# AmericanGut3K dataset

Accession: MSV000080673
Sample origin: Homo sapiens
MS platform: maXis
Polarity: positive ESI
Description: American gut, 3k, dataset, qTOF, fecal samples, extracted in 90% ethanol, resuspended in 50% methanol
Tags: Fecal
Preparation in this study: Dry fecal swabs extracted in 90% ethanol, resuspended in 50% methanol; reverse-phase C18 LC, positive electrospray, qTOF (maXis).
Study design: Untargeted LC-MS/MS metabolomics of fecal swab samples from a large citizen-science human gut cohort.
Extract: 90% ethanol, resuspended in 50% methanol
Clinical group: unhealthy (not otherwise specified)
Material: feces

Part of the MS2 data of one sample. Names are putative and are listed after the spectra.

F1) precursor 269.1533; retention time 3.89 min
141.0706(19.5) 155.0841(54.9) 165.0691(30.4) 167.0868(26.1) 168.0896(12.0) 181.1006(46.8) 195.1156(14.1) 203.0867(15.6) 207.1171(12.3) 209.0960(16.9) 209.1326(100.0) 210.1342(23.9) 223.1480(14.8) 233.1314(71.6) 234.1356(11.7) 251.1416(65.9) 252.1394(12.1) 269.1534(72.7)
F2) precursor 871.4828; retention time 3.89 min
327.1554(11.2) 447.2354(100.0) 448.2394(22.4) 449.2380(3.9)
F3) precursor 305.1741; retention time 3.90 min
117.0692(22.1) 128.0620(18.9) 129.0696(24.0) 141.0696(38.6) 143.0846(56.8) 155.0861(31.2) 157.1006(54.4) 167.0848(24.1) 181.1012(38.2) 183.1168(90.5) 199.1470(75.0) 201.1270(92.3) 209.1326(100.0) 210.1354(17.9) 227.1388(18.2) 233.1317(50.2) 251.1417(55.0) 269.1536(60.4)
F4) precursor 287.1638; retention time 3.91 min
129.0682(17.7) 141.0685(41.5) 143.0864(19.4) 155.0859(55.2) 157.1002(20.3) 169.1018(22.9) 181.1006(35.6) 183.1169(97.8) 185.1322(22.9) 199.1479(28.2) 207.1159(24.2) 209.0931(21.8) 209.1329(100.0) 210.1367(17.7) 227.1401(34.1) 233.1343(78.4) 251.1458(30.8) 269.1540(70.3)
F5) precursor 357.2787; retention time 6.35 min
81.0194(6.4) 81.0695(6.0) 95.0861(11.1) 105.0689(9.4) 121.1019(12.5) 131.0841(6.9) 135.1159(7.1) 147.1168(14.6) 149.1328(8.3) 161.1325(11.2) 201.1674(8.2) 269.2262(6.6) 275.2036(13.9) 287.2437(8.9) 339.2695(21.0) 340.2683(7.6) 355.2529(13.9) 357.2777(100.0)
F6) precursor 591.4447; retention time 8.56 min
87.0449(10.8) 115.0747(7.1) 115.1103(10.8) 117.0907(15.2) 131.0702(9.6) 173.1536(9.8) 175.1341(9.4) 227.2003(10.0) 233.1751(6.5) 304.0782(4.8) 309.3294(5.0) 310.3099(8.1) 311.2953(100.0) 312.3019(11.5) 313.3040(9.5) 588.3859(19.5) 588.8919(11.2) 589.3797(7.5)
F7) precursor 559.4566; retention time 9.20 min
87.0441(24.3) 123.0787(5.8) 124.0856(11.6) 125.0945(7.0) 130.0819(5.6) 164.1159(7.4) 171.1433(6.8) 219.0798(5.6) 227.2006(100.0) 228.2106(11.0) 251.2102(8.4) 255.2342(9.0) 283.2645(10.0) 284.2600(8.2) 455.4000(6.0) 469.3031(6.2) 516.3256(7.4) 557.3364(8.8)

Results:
F1 (269.1533): The ion is C18H21O2+. May be an in-source fragment of F3.
Peak formulas, by exact mass: m/z 165.0691 C13H9+ loss of C5H12O2; m/z 181.1006 C14H13+ loss of C4H8O2; m/z 195.1156 C15H15+ loss of C3H6O2; m/z 207.1171 C16H15+ loss of C2H6O2; m/z 209.0960 C15H13O+ loss of C3H8O; m/z 209.1326 C16H17+ loss of C2H4O2; m/z 223.1480 C17H19+ loss of CH2O2; m/z 233.1314 C18H17+ loss of 2 H2O; m/z 251.1416 C18H19O+ loss of H2O; m/z 269.1534 C18H21O2+ precursor
F2 (871.4828): The ion is C46H72NaO14+.
Peak formulas, by exact mass: m/z 327.1554 C18H24NaO4+
F3 (305.1741): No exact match. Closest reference: Compactin diol lactone, CC1C=CC2=CCCC(O)C2C1CCC1CC(O)CC(=O)O1 ([M+H]+ 307.1904), shifted by -2.0157 (-H2). Formula C18H24O4, [M+H]+. The scaffold is a hypothesis.
Peak formulas, by exact mass: m/z 117.0692 C9H9+ loss of C9H16O4; m/z 128.0620 C10H8+•; m/z 129.0696 C10H9+ loss of C8H16O4; m/z 141.0696 C11H9+ loss of C7H16O4; m/z 143.0846 C11H11+ loss of C7H14O4; m/z 155.0861 C12H11+ loss of C6H14O4; m/z 157.1006 C12H13+ loss of C6H12O4; m/z 167.0848 C13H11+ loss of C5H14O4; m/z 183.1168 C14H15+ loss of C4H10O4; m/z 199.1470 C15H19+ loss of C3H6O4; m/z 201.1270 C14H17O+ loss of C4H8O3; m/z 209.1326 C16H17+ loss of C2H8O4; m/z 233.1317 C18H17+ loss of H8O4; m/z 251.1417 C18H19O+ loss of 3 H2O; m/z 269.1536 C18H21O2+ loss of 2 H2O
F4 (287.1638): The ion is C18H23O3+.
Peak formulas, by exact mass: m/z 155.0859 C12H11+ loss of C6H12O3; m/z 157.1002 C12H13+ loss of C6H10O3; m/z 169.1018 C13H13+ loss of C5H10O3; m/z 181.1006 C14H13+ loss of C4H10O3; m/z 183.1169 C14H15+ loss of C4H8O3; m/z 185.1322 C14H17+ loss of C4H6O3; m/z 199.1479 C15H19+ loss of C3H4O3; m/z 207.1159 C16H15+ loss of C2H8O3; m/z 209.1329 C16H17+ loss of C2H6O3; m/z 269.1540 C18H21O2+ loss of H2O
F5 (357.2787): The ion is C24H37O2+.
Peak formulas, by exact mass: m/z 81.0695 C6H9+; m/z 95.0861 C7H11+; m/z 105.0689 C8H9+; m/z 121.1019 C9H13+; m/z 135.1159 C10H15+; m/z 147.1168 C11H15+; m/z 149.1328 C11H17+; m/z 161.1325 C12H17+ loss of C12H20O2; m/z 269.2262 C20H29+ loss of C4H8O2; m/z 339.2695 C24H35O+ loss of H2O; m/z 357.2777 C24H37O2+ precursor
F6 (591.4447): Ion C32H63O9+, likely [M+H]+ of C32H62O9; structure open.
Structure candidates for C32H62O9 [M+H]+, most likely first: 53% CCCCCCCCCCCCCCCCCC(=O)OCCOCCOCCOCCOCCOCCC(=O)OC; 9% CCCCCCCCCCCCCCCCCC(=O)OCCOCCOCCOCCOCCOCCOC(C)=O; 38% something else
Peak formulas, by exact mass: m/z 87.0449 C4H7O2+; m/z 115.0747 C6H11O2+; m/z 117.0907 C6H13O2+; m/z 131.0702 C6H11O3+; m/z 173.1536 C10H21O2+; m/z 227.2003 C14H27O2+; m/z 233.1751 C12H25O4+; m/z 311.2953 C20H39O2+
F7 (559.4566): The ion is C32H63O7+.
Structure candidates for C32H62O7 [M+H]+, most likely first: 21% CCCCCCCCCCCC(=O)OCCOCCOCCOCCOC(=O)CCCCCCCCCCC; 79% something else
Peak formulas, by exact mass: m/z 87.0441 C4H7O2+; m/z 227.2006 C14H27O2+
